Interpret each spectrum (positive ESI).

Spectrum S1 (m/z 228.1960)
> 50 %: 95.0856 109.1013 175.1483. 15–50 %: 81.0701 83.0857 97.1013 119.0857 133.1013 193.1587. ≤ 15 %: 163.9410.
The ion is C13H26NO2+. RT 8.4 min.
Annotated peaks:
- 193.1587: C13H21O+ (loss of H2O + NH3)
- 175.1483: C13H19+ (loss of 2 H2O + NH3)
- 133.1013: C10H13+ (loss of C3H13NO2)
- 119.0857: C9H11+
- 109.1013: C8H13+
- 97.1013: C7H13+
- 95.0856: C7H11+
- 83.0857: C6H11+
- 81.0701: C6H9+

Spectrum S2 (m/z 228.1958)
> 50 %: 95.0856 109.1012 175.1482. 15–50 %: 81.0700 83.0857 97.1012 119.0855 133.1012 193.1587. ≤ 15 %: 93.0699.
The ion is C13H26NO2+. RT 8.3 min.
Annotated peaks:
- 193.1587: C13H21O+ (loss of H2O + NH3)
- 175.1482: C13H19+ (loss of 2 H2O + NH3)
- 133.1012: C10H13+ (loss of C3H13NO2)
- 119.0855: C9H11+
- 109.1012: C8H13+
- 97.1012: C7H13+
- 95.0856: C7H11+
- 93.0699: C7H9+
- 83.0857: C6H11+
- 81.0700: C6H9+

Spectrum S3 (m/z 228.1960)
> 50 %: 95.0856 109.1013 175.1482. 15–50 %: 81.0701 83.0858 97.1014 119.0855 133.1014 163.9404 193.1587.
The ion is C13H26NO2+. RT 8.1 min.
Annotated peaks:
- 193.1587: C13H21O+ (loss of H2O + NH3)
- 175.1482: C13H19+ (loss of 2 H2O + NH3)
- 133.1014: C10H13+ (loss of C3H13NO2)
- 119.0855: C9H11+
- 109.1013: C8H13+
- 97.1014: C7H13+
- 95.0856: C7H11+
- 83.0858: C6H11+
- 81.0701: C6H9+

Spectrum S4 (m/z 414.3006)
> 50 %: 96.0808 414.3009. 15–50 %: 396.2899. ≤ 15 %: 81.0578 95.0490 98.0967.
Likely formula C26H39NO3 ([M+H]+, ion C26H40NO3+). RT 8.2 min.
Candidates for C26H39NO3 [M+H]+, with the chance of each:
- CC1C2CCC3(O)C(CC4C3CC(=O)C3CC(=O)CCC34C)C2CN2CCCCC12 (0.31)
- CC1=C2CC3C(CC=C4CC(O)CCC43O)C2CCC12OC1CC(C)CNC1C2C (0.10)
- CC=C(OC)C(=CC)C(c1ccc(C)cc1)C1CCN(CC(C)(C)C(=O)OC)CC1 (0.03)
- something else (0.56)
Annotated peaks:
- 414.3009: precursor
- 396.2899: C26H38NO2+ (loss of H2O)
- 98.0967: C6H12N+
- 96.0808: C6H10N+

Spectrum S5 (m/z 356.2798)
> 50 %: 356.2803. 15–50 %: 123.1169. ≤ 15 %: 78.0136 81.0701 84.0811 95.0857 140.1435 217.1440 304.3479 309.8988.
The ion is C20H38NO4+. Likely class: Fatty Acyls. RT 7.8 min.
Annotated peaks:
- 356.2803: precursor
- 217.1440: C11H21O4+
- 140.1435: C9H18N+
- 123.1169: C9H15+
- 95.0857: C7H11+
- 84.0811: C5H10N+
- 81.0701: C6H9+

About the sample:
Source given for the study: environmental samples
MS platform: Q Exactive
Material: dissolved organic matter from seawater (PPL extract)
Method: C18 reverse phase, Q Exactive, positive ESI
Extract: solid phase extraction (PPL), methanol
Data set: Lab ETNP 2017 and 2018
Accession: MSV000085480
